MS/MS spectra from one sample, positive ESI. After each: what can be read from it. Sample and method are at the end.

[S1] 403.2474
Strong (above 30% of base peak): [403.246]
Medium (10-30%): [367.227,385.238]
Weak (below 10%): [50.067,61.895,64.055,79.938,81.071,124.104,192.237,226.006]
Composition C24H35O5+; not identified further. tR 4.1 min.
Peaks:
  81.071 C6H9+
  367.227 C24H31O3+
  385.238 C24H33O4+
  403.246 C24H35O5+ (precursor)

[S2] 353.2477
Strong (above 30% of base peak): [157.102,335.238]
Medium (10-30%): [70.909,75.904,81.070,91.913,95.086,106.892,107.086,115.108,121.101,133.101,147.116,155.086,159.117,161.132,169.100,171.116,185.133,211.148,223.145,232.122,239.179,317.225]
Composition C24H33O2+; not identified further. Class: Steroids and steroid derivatives. tR 4.2 min.
Peaks:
  81.070 C6H9+
  95.086 C7H11+
  107.086 C8H11+
  121.101 C9H13+
  133.101 C10H13+
  147.116 C11H15+
  155.086 C12H11+
  157.102 C12H13+
  159.117 C12H15+
  161.132 C12H17+
  169.100 C13H13+
  171.116 C13H15+
  185.133 C14H17+
  211.148 C16H19+
  239.179 C18H23+
  317.225 C24H29+
  335.238 C24H31O+

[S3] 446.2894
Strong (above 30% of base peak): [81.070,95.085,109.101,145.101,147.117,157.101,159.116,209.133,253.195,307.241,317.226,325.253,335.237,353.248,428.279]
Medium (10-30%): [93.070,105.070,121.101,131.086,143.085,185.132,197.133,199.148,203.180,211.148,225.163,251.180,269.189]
Composition C26H40NO5+; not identified further. Class: Steroids and steroid derivatives. tR 4.2 min.
Peaks:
  81.070 C6H9+
  93.070 C7H9+
  95.085 C7H11+
  105.070 C8H9+
  109.101 C8H13+
  121.101 C9H13+
  131.086 C10H11+
  143.085 C11H11+
  145.101 C11H13+
  147.117 C11H15+
  157.101 C12H13+
  159.116 C12H15+
  185.132 C14H17+
  197.133 C15H17+
  199.148 C15H19+
  203.180 C15H23+
  209.133 C16H17+
  211.148 C16H19+
  225.163 C17H21+
  251.180 C19H23+
  253.195 C19H25+
  269.189 C19H25O+
  307.241 C23H31+
  317.226 C24H29+
  325.253 C23H33O+
  335.237 C24H31O+
  353.248 C24H33O2+
  428.279 C26H38NO4+

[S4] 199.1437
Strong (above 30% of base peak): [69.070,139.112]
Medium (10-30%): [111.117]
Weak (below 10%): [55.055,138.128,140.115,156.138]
Ion C10H19N2O2+, likely [M+H]+ of C10H18N2O2; structure open. tR 4.2 min.
Ranked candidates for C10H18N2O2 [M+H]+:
  N-carbamoyl-2-ethylideneheptanamide, CC=C(CCCCC)C(=O)NC(N)=O 0.09
  2-amino-5-hexyl-5-methyl-1,3-oxazol-4-one, CCCCCCC1(C)OC(N)=NC1=O 0.09
  not listed 0.82
Peaks:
  55.055 C4H7+
  69.070 C5H9+
  111.117 C8H15+
  138.128 C9H16N+
  139.112 C9H15O+
  156.138 C9H18NO+

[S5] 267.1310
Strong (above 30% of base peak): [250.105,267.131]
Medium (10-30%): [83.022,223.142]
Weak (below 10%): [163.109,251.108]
Ion C11H20N2NaO4+, likely [M+Na]+ of C11H20N2O4; structure open. tR 4.2 min.
Ranked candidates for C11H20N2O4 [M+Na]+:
  2-(carbamoylcarbamoyl)-2-ethyl-3-methylhexanoic acid, CCCC(C)C(CC)(C(=O)O)C(=O)NC(N)=O 0.25
  not listed 0.75
Peaks:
  163.109 C9H16NaO+
  223.142 C10H20N2NaO2+
  250.105 C11H17NNaO4+
  267.131 C11H20N2NaO4+ (precursor)

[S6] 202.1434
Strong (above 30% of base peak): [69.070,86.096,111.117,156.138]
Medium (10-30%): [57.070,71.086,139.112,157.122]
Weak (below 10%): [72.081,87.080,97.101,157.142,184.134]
Ion C10H20NO3+, likely [M+H]+ of C10H19NO3; structure open. tR 4.2 min.
Peaks:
  57.070 C4H9+
  69.070 C5H9+
  71.086 C5H11+
  72.081 C4H10N+
  86.096 C5H12N+
  87.080 C5H11O+
  97.101 C7H13+
  111.117 C8H15+
  139.112 C9H15O+
  156.138 C9H18NO+
  157.122 C9H17O2+
  184.134 C10H18NO2+

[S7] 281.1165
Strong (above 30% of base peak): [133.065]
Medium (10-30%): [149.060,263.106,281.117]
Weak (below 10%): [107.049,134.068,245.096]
Composition C18H17O3+; not identified further. Class: Furanoid lignans. tR 4.2 min.
Ranked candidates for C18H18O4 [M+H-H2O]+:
  Enterolactone, O=C1OCC(Cc2cccc(O)c2)C1Cc1cccc(O)c1 0.30
  not listed 0.70
Peaks:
  107.049 C7H7O+
  133.065 C9H9O+
  149.060 C9H9O2+
  245.096 C18H13O+
  263.106 C18H15O2+
  281.117 C18H17O3+ (precursor)

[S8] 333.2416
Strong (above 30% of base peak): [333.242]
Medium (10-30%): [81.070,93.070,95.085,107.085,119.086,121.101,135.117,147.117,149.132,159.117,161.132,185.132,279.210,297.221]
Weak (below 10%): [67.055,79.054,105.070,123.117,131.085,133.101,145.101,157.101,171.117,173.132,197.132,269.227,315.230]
Ion C21H33O3+, likely [M+H]+ of C21H32O3; structure open. tR 4.2 min.
Ranked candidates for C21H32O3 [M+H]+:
  CC12CCC3C(CCC4CC(O)CCC43C)C1CC=C2C(=O)CO (in silico) 0.10
  Alfaxalone, CC(=O)C1CCC2C3CCC4CC(O)CCC4(C)C3C(=O)CC12C 0.07
  CC(=O)C1=CC(O)C2C3CCC4CC(O)CCC4(C)C3CCC12C 0.06
  CC(=O)C1CC2C3CCC4CC(O)CCC4(C)C3CCC2(C)C1=O 0.04
  CC(=O)C12OC1CC1C3CCC4CC(O)CCC4(C)C3CCC12C 0.03
  not listed 0.70
Peaks:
  67.055 C5H7+
  79.054 C6H7+
  81.070 C6H9+
  93.070 C7H9+
  95.085 C7H11+
  105.070 C8H9+
  107.085 C8H11+
  119.086 C9H11+
  121.101 C9H13+
  123.117 C9H15+
  131.085 C10H11+
  133.101 C10H13+
  135.117 C10H15+
  145.101 C11H13+
  147.117 C11H15+
  149.132 C11H17+
  157.101 C12H13+
  159.117 C12H15+
  161.132 C12H17+
  171.117 C13H15+
  173.132 C13H17+
  185.132 C14H17+
  269.227 C20H29+
  279.210 C21H27+
  297.221 C21H29O+
  333.242 C21H33O3+ (precursor)

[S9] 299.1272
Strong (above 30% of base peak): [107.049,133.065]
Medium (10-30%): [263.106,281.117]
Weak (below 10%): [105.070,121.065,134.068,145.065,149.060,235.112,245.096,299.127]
Neutral formula C18H18O4 ([M+H]+); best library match Enterolactone, SMILES O=C1OCC(Cc2cccc(O)c2)C1Cc1cccc(O)c1. (Furanoid lignans). tR 4.3 min.
Peaks:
  105.070 C8H9+
  107.049 C7H7O+ (*Cc1cccc(O)c1)
  121.065 C8H9O+
  133.065 C9H9O+
  145.065 C10H9O+
  149.060 C9H9O2+
  235.112 C17H15O+
  245.096 C18H13O+
  263.106 C18H15O2+
  281.117 C18H17O3+
  299.127 C18H19O4+ (precursor)

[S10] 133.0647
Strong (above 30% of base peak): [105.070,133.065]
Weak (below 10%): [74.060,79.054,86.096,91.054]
Composition C9H9O+; not identified further. tR 4.3 min.
Peaks:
  79.054 C6H7+
  91.054 C7H7+
  105.070 C8H9+
  133.065 C9H9O+ (precursor)

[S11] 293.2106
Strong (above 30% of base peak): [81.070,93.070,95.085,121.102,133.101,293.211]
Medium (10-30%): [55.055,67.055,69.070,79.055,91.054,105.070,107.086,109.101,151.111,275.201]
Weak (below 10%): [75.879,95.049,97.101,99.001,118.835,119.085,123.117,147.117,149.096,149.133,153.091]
Composition C18H29O3+; not identified further. Class: Fatty Acyls. tR 4.3 min.
Peaks:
  55.055 C4H7+
  67.055 C5H7+
  69.070 C5H9+
  79.055 C6H7+
  81.070 C6H9+
  91.054 C7H7+
  93.070 C7H9+
  95.049 C6H7O+
  95.085 C7H11+
  97.101 C7H13+
  105.070 C8H9+
  107.086 C8H11+
  109.101 C8H13+
  119.085 C9H11+
  121.102 C9H13+
  123.117 C9H15+
  133.101 C10H13+
  147.117 C11H15+
  149.096 C10H13O+
  149.133 C11H17+
  151.111 C10H15O+
  153.091 C9H13O2+
  275.201 C18H27O2+
  293.211 C18H29O3+ (precursor)

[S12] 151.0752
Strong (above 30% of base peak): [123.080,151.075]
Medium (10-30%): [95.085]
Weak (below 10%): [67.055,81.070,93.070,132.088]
Composition C9H11O2+; not identified further. tR 4.3 min.
Peaks:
  67.055 C5H7+
  81.070 C6H9+
  93.070 C7H9+
  95.085 C7H11+
  123.080 C8H11O+
  151.075 C9H11O2+ (precursor)

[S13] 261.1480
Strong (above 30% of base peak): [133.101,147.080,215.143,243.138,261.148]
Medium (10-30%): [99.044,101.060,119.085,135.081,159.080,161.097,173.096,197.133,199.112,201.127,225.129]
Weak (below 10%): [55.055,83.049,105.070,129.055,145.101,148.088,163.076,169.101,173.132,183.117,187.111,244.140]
Ion C16H21O3+, likely [M+H]+ of C16H20O3; structure open. tR 4.3 min.
Ranked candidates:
  CC(O)C=CC1C=CC(=O)C1=CCCCCCC(=O)O as [M+H-H2O]+ 0.07
  CC=CCC1C=CC(=O)C1=CCC1CCCC(=O)O1 as [M+H]+ 0.05
  not listed 0.88
Peaks:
  55.055 C4H7+
  83.049 C5H7O+
  99.044 C5H7O2+
  101.060 C5H9O2+
  105.070 C8H9+
  119.085 C9H11+
  129.055 C6H9O3+
  133.101 C10H13+
  135.081 C9H11O+
  145.101 C11H13+
  147.080 C10H11O+
  159.080 C11H11O+
  161.097 C11H13O+
  163.076 C10H11O2+
  169.101 C13H13+
  173.096 C12H13O+
  173.132 C13H17+
  183.117 C14H15+
  187.111 C13H15O+
  197.133 C15H17+
  199.112 C14H15O+
  201.127 C14H17O+
  215.143 C15H19O+
  243.138 C16H19O2+
  261.148 C16H21O3+ (precursor)

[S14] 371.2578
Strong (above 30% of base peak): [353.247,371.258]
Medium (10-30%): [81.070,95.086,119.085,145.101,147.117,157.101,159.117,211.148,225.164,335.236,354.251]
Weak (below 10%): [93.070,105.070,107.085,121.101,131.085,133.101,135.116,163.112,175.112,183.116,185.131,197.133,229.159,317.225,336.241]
Composition C24H35O3+; not identified further. Class: Steroids and steroid derivatives. tR 4.3 min.
Peaks:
  81.070 C6H9+
  93.070 C7H9+
  95.086 C7H11+
  105.070 C8H9+
  107.085 C8H11+
  119.085 C9H11+
  121.101 C9H13+
  131.085 C10H11+
  133.101 C10H13+
  135.116 C10H15+
  145.101 C11H13+
  147.117 C11H15+
  157.101 C12H13+
  159.117 C12H15+
  163.112 C11H15O+
  175.112 C12H15O+
  183.116 C14H15+
  197.133 C15H17+
  211.148 C16H19+
  225.164 C17H21+
  229.159 C16H21O+
  317.225 C24H29+
  335.236 C24H31O+
  353.247 C24H33O2+
  371.258 C24H35O3+ (precursor)

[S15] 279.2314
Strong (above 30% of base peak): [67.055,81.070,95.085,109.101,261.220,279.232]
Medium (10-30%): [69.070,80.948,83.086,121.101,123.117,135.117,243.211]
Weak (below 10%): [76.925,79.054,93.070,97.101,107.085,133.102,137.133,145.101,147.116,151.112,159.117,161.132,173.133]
Composition C18H31O2+; not identified further. Class: Fatty Acyls. tR 4.4 min.
Peaks:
  67.055 C5H7+
  69.070 C5H9+
  79.054 C6H7+
  81.070 C6H9+
  83.086 C6H11+
  93.070 C7H9+
  95.085 C7H11+
  97.101 C7H13+
  107.085 C8H11+
  109.101 C8H13+
  121.101 C9H13+
  123.117 C9H15+
  133.102 C10H13+
  135.117 C10H15+
  137.133 C10H17+
  145.101 C11H13+
  147.116 C11H15+
  151.112 C10H15O+
  161.132 C12H17+
  243.211 C18H27+
  279.232 C18H31O2+ (precursor)

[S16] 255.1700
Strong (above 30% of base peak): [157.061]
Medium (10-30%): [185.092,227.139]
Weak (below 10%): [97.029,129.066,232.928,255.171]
Ion C13H23N2O3+, likely [M+H]+ of C13H22N2O3; structure open. Class: Diazines. tR 4.4 min.
Ranked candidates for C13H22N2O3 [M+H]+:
  1,5-diethyl-5-pentan-2-yl-1,3-diazinane-2,4,6-trione, CCCC(C)C1(CC)C(=O)NC(=O)N(CC)C1=O 0.13
  5,5-diethyl-1-pentan-3-yl-1,3-diazinane-2,4,6-trione, CCC(CC)N1C(=O)NC(=O)C(CC)(CC)C1=O 0.04
  not listed 0.83
Peaks:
  97.029 C5H5O2+
  129.066 C5H9N2O2+
  157.061 C6H9N2O3+
  185.092 C8H13N2O3+
  227.139 C11H19N2O3+
  255.171 C13H23N2O3+ (precursor)

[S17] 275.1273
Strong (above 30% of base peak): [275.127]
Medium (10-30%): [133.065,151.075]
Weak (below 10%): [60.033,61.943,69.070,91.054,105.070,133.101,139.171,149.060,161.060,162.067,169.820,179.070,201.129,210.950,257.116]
Composition C16H19O4+; not identified further. tR 4.4 min.
Peaks:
  69.070 C5H9+
  91.054 C7H7+
  105.070 C8H9+
  133.065 C9H9O+
  133.101 C10H13+
  149.060 C9H9O2+
  151.075 C9H11O2+
  161.060 C10H9O2+
  162.067 C10H10O2+•
  179.070 C10H11O3+
  257.116 C16H17O3+
  275.127 C16H19O4+ (precursor)

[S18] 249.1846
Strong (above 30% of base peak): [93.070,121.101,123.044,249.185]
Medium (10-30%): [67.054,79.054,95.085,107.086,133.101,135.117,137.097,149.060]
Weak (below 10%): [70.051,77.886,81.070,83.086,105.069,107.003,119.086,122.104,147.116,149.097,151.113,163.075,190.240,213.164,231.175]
Composition C16H25O2+; not identified further. tR 4.4 min.
Peaks:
  67.054 C5H7+
  79.054 C6H7+
  81.070 C6H9+
  83.086 C6H11+
  93.070 C7H9+
  95.085 C7H11+
  105.069 C8H9+
  107.086 C8H11+
  119.086 C9H11+
  121.101 C9H13+
  123.044 C7H7O2+
  133.101 C10H13+
  135.117 C10H15+
  137.097 C9H13O+
  147.116 C11H15+
  149.060 C9H9O2+
  149.097 C10H13O+
  163.075 C10H11O2+
  213.164 C16H21+
  231.175 C16H23O+
  249.185 C16H25O2+ (precursor)

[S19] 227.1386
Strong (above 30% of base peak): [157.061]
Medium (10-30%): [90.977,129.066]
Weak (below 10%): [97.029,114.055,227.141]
Ion C11H19N2O3+, likely [M+H]+ of C11H18N2O3; structure open. tR 4.5 min.
Ranked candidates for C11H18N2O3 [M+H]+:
  pentobarbital, CCCC(C)C1(CC)C(=O)NC(=O)NC1=O 0.30
  5-ethyl-5-pentan-3-yl-1,3-diazinane-2,4,6-trione, CCC(CC)C1(CC)C(=O)NC(=O)NC1=O 0.07
  Amobarbital, CCC1(CCC(C)C)C(=O)N=C(O)NC1=O 0.04
  5-ethyl-5-(2-methylbutan-2-yl)-1,3-diazinane-2,4,6-trione, CCC(C)(C)C1(CC)C(=O)NC(=O)NC1=O 0.03
  not listed 0.56
Peaks:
  97.029 C5H5O2+
  114.055 C5H8NO2+
  129.066 C5H9N2O2+
  157.061 C6H9N2O3+
  227.141 C11H19N2O3+ (precursor)

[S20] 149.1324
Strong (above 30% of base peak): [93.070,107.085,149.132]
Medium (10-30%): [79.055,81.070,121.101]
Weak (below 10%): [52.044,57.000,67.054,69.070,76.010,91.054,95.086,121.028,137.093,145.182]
Composition C11H17+; not identified further. tR 4.5 min.
Peaks:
  67.054 C5H7+
  69.070 C5H9+
  79.055 C6H7+
  81.070 C6H9+
  91.054 C7H7+
  93.070 C7H9+
  95.086 C7H11+
  107.085 C8H11+
  121.101 C9H13+
  149.132 C11H17+ (precursor)

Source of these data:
Organism: Rattus
Instrument: Q Exactive
Study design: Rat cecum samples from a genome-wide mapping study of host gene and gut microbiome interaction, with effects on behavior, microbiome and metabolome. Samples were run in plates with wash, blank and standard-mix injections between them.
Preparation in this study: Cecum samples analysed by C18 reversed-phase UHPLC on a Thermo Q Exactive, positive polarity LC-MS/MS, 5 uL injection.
Material: cecum
Method: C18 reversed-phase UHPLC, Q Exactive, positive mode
Study: SEED - Rat Cecum
Keywords: SEED, CMI, rat, cecum
Accession: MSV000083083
